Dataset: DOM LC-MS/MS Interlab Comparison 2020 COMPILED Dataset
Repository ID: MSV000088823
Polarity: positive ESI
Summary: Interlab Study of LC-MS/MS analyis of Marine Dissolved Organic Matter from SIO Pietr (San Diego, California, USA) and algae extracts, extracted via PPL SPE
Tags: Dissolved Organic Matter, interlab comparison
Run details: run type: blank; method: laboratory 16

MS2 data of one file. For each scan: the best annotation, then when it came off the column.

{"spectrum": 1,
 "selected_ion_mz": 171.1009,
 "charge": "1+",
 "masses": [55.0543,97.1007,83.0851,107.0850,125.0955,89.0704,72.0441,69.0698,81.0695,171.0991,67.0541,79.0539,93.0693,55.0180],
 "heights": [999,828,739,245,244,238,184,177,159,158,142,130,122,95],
 "assignment": ["C4H7+","C7H13+ (loss of C2H2O3)","C6H11+ (loss of C3H4O3)","C8H11+ (loss of CH2O2 + H2O)","C8H13O+ (loss of CH2O2)","","","C5H9+","C6H9+ (loss of C3H6O3)","","C5H7+","C6H7+ (loss of C3H8O3)","C7H9+ (loss of C2H6O3)","C3H3O+"]}
Ion formula C9H15O3+; adduct and structure open. Likely class: Lactones. RT = 5.87 min

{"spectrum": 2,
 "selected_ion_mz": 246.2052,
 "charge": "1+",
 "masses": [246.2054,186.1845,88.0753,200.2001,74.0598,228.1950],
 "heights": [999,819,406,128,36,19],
 "assignment": ["precursor","C11H24NO+ (loss of C2H4O2)","C4H10NO+","C12H26NO+ (loss of CH2O2)","C3H8NO+",""]}
Ion C13H28NO3+, likely [M+H]+ of C13H27NO3; structure open. Likely class: Carboxylic acids and derivatives. RT = 6.15 min

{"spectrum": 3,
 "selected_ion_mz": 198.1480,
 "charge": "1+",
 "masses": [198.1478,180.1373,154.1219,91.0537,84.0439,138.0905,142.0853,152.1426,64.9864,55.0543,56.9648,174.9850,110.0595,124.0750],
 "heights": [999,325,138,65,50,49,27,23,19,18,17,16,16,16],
 "assignment": ["precursor","C11H18NO+ (loss of H2O)","C9H16NO+ (loss of C2H4O)","C7H7+","C4H6NO+","C8H12NO+ (loss of C3H8O)","C7H12NO2+ (loss of C4H8)","C10H18N+ (loss of CH2O2)","","C4H7+","","","C6H8NO+ (loss of C5H12O)","C7H10NO+ (loss of C4H10O)"]}
Ion formula C11H20NO2+; adduct and structure open. RT = 5.98 min

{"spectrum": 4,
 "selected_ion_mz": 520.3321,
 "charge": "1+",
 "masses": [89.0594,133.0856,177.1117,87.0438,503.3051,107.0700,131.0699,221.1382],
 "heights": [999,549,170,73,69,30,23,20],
 "assignment": ["C4H9O2+ (*CCOCCO)","C6H13O3+ (*CCOCCOCCO)","C8H17O4+ (*CCOCCOCCOCCO)","C4H7O2+","C22H47O12+ (loss of NH3)","","C6H11O3+","C10H21O5+ (*CCOCCOCCOCCOCCO)"]}
Putatively undecaethylene glycol (C22H46O12, [M+NH4]+): OCCOCCOCCOCCOCCOCCOCCOCCOCCOCCOCCO. Class: Organic oxygen compounds / Organooxygen compounds. RT = 4.52 min

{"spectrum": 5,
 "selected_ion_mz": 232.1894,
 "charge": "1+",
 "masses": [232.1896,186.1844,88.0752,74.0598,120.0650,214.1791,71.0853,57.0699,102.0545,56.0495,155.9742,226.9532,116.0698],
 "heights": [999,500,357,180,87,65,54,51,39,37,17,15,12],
 "assignment": ["precursor","C11H24NO+ (loss of CH2O2)","C4H10NO+","C3H8NO+","C4H10NO3+","C12H24NO2+ (loss of H2O)","C5H11+","C4H9+","C4H8NO2+","C3H6N+","","",""]}
Ion C12H26NO3+, likely [M+H]+ of C12H25NO3; structure open. Likely class: Carboxylic acids and derivatives. RT = 5.94 min.
Possible structures for C12H25NO3 [M+H]+ (probability): 0.15 CCCCCCCCN(CCO)CC(=O)O (in silico); 0.85 not listed

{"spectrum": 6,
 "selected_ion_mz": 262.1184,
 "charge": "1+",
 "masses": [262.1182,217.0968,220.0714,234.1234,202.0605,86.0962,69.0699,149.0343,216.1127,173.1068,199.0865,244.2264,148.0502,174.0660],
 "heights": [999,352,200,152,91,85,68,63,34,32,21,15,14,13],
 "assignment": ["precursor","C12H13N2O2+ (loss of CH3NO)","C10H10N3O3+ (loss of C3H6)","C12H16N3O2+ (loss of CO)","C10H8N3O2+ (loss of C3H8O)","C5H12N+","C5H9+","C7H5N2O2+","C12H14N3O+ (loss of CH2O2)","C11H13N2+ (loss of C2H3NO3)","C12H11N2O+ (loss of CH5NO2)","","C7H6N3O+","C9H8N3O+ (loss of C4H8O2)"]}
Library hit: Imazapyr; C13H15N3O3; [M+H]+; CC(C)C1(C)N=C(c2ncccc2C(=O)O)NC1=O. No standard was run, so an isomer is possible. RT = 4.67 min

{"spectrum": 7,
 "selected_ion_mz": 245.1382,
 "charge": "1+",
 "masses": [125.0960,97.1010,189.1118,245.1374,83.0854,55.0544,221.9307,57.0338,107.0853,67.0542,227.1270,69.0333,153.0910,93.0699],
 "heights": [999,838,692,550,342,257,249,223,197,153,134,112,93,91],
 "assignment": ["C8H13O+","C7H13+","C9H17O4+ (loss of C3H4O)","precursor","C6H11+","C4H7+","","C3H5O+","C8H11+","C5H7+","C12H19O4+ (loss of H2O)","C4H5O+","C9H13O2+ (loss of C3H8O3)","C7H9+"]}
Ion formula C12H21O5+; adduct and structure open. RT = 5.44 min

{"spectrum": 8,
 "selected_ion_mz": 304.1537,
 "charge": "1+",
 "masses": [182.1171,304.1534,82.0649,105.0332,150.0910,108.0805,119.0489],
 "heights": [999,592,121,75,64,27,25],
 "assignment": ["C10H16NO2+ (*C1CC2CCC(C1C(=O)OC)N2C)","precursor","C5H8N+","C7H5O+ benzoyl","C9H12NO+","C7H10N+","C8H7O+"]}
[M+H]+ of Cocaine (C17H21NO4); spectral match. COC(=O)C1C(OC(=O)c2ccccc2)CC2CCC1N2C. Belongs to Benzenoids > Benzene and substituted derivatives. RT = 5.47 min

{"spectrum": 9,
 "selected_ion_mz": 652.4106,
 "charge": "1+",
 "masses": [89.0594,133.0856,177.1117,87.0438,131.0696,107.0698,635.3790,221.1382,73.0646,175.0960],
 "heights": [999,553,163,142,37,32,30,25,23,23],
 "assignment": ["C4H9O2+","C6H13O3+","C8H17O4+","C4H7O2+","C6H11O3+","","","C10H21O5+","C4H9O+","C8H15O4+"]}
C28H58O15, [M+NH4]+: HO-PEG14-OH or an isomer (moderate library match). C(COCCO)OCCOCCOCCOCCOCCOCCOCCOCCOCCOCCOCCOCCO. RT = 4.90 min

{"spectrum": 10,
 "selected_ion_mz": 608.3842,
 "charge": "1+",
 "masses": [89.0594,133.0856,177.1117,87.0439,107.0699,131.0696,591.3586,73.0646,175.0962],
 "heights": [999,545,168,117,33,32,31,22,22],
 "assignment": ["C4H9O2+","C6H13O3+","C8H17O4+","C4H7O2+","","","","C4H9O+",""]}
C26H54O14, [M+NH4]+: HO-PEG13-OH or an isomer (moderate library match). OCCOCCOCCOCCOCCOCCOCCOCCOCCOCCOCCOCCOCCO. RT = 4.78 min

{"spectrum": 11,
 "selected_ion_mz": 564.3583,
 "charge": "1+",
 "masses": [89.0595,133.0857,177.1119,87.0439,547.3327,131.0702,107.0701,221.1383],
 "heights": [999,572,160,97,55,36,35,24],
 "assignment": ["C4H9O2+ (*CCOCCO)","C6H13O3+ (*CCOCCOCCO)","C8H17O4+ (*CCOCCOCCOCCO)","C4H7O2+","C24H51O13+ (loss of NH3)","C6H11O3+","","C10H21O5+ (*CCOCCOCCOCCOCCO)"]}
[M+NH4]+, C24H50O13, OCCOCCOCCOCCOCCOCCOCCOCCOCCOCCOCCOCCO, dodecaethylene glycol [level 2]. RT = 4.63 min
